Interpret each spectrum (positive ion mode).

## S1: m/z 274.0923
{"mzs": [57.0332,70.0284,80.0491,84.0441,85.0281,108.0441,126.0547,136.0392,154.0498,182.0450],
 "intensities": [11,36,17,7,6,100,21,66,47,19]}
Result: Likely formula C11H15NO7 ([M+H]+, ion C11H16NO7+). Likely class: Carboxylic acids and derivatives. Retention 122 s.
Candidates for C11H15NO7 [M+H]+, with the chance of each: O=C(OCC(O)CO)C1C(=CCO)OC2CC(=O)N21 (in silico), p=0.19; O=C(OC(CO)CO)C1C(=CCO)OC2CC(=O)N21 (in silico), p=0.03; other, p=0.78
Peak formulas, by exact mass: 57.0332 = C3H5O+; 70.0284 = C3H4NO+; 80.0491 = C5H6N+; 84.0441 = C4H6NO+; 85.0281 = C4H5O2+; 108.0441 = C6H6NO+; 126.0547 = C6H8NO2+; 136.0392 = C7H6NO2+; 154.0498 = C7H8NO3+; 182.0450 = C8H8NO4+

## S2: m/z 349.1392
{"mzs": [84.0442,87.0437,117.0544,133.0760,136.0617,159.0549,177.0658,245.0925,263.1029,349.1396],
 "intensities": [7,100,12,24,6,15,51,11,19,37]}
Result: Ion formula probably C17H21N2O6+. Retention 122 s.
Candidates for C17H20N2O6 [M+H]+, with the chance of each: COc1cc2c(cc1OCCCC(=O)O)NC(=O)C1CCCN1C2=O, p=0.06; CC1(C)OC2C(CO)OC(OCn3ncc4ccccc4c3=O)C2O1, p=0.05; other, p=0.89
Peak formulas, by exact mass: 84.0442 = C4H6NO+; 87.0437 = C4H7O2+; 117.0544 = C5H9O3+; 133.0760 = C8H9N2+; 159.0549 = C9H7N2O+; 177.0658 = C9H9N2O2+; 245.0925 = C13H13N2O3+; 263.1029 = C13H15N2O4+; 349.1396 = C17H21N2O6+ precursor

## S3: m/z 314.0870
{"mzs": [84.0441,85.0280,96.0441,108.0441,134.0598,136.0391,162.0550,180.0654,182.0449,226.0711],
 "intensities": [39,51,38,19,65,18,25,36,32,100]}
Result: The ion is C13H16NO8+. Retention 122 s.
Peak formulas, by exact mass: 84.0441 = C4H6NO+; 85.0280 = C4H5O2+; 96.0441 = C5H6NO+; 108.0441 = C6H6NO+; 134.0598 = C8H8NO+; 136.0391 = C7H6NO2+; 162.0550 = C9H8NO2+; 180.0654 = C9H10NO3+; 182.0449 = C8H8NO4+; 226.0711 = C10H12NO5+

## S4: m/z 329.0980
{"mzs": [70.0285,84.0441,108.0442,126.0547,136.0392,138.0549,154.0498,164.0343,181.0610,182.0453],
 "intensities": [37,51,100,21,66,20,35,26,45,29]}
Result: The ion is C13H17N2O8+. Likely class: Carboxylic acids and derivatives. Retention 123 s.
Peak formulas, by exact mass: 70.0285 = C3H4NO+; 84.0441 = C4H6NO+; 108.0442 = C6H6NO+; 126.0547 = C6H8NO2+; 136.0392 = C7H6NO2+; 138.0549 = C7H8NO2+; 154.0498 = C7H8NO3+; 164.0343 = C8H6NO3+; 181.0610 = C8H9N2O3+; 182.0453 = C8H8NO4+

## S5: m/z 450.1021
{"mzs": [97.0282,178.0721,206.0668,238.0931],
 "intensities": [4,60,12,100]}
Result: The ion is C14H21N5O10P+. Likely class: Purine nucleotides. Retention 124 s.
Peak formulas, by exact mass: 97.0282 = C5H5O2+; 178.0721 = C7H8N5O+; 206.0668 = C8H8N5O2+; 238.0931 = C9H12N5O3+

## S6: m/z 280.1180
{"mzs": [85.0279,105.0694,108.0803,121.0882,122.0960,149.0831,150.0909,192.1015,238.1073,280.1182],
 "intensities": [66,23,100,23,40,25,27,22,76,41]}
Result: The ion is C14H18NO5+. Retention 126 s.
Peak formulas, by exact mass: 85.0279 = C4H5O2+; 105.0694 = C8H9+; 108.0803 = C7H10N+; 121.0882 = C8H11N+•; 122.0960 = C8H12N+; 149.0831 = C9H11NO+•; 150.0909 = C9H12NO+; 192.1015 = C11H14NO2+; 238.1073 = C12H16NO4+; 280.1182 = C14H18NO5+ precursor

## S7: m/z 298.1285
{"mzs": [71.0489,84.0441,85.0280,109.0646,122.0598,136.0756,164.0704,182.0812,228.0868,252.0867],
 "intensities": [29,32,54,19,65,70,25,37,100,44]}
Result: The ion is C14H20NO6+. Likely class: Carboxylic acids and derivatives. Retention 129 s.
Peak formulas, by exact mass: 71.0489 = C4H7O+; 84.0441 = C4H6NO+; 85.0280 = C4H5O2+; 109.0646 = C7H9O+; 122.0598 = C7H8NO+; 136.0756 = C8H10NO+; 164.0704 = C9H10NO2+; 182.0812 = C9H12NO3+; 228.0868 = C10H14NO5+; 252.0867 = C12H14NO5+

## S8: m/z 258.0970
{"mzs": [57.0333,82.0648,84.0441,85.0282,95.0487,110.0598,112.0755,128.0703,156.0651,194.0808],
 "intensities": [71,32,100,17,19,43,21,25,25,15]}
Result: Likely formula C11H15NO6 ([M+H]+, ion C11H16NO6+). Likely class: Carboxylic acids and derivatives. Retention 129 s.
Peak formulas, by exact mass: 57.0333 = C3H5O+; 82.0648 = C5H8N+; 84.0441 = C4H6NO+; 85.0282 = C4H5O2+; 95.0487 = C6H7O+; 110.0598 = C6H8NO+; 112.0755 = C6H10NO+; 128.0703 = C6H10NO2+; 156.0651 = C7H10NO3+; 194.0808 = C10H12NO3+

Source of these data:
Organism: Amycolatopsis japonicum
Instrument: Orbitrap ID-X
Preparation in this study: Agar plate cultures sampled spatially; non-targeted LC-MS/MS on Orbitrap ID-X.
This injection: setting: agar plate
Project: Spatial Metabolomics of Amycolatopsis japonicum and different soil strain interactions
